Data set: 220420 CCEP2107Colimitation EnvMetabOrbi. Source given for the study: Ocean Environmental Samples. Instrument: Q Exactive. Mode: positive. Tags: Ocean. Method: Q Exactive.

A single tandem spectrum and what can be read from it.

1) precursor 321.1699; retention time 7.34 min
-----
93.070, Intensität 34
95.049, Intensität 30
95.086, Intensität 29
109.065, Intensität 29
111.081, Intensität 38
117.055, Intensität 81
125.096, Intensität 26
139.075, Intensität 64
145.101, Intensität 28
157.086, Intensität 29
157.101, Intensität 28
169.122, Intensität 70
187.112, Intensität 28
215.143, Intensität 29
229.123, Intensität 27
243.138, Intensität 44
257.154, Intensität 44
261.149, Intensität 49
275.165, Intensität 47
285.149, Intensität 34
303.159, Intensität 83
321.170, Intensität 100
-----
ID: Likely formula C18H24O5 ([M+H]+, ion C18H25O5+). (p = 0.86)
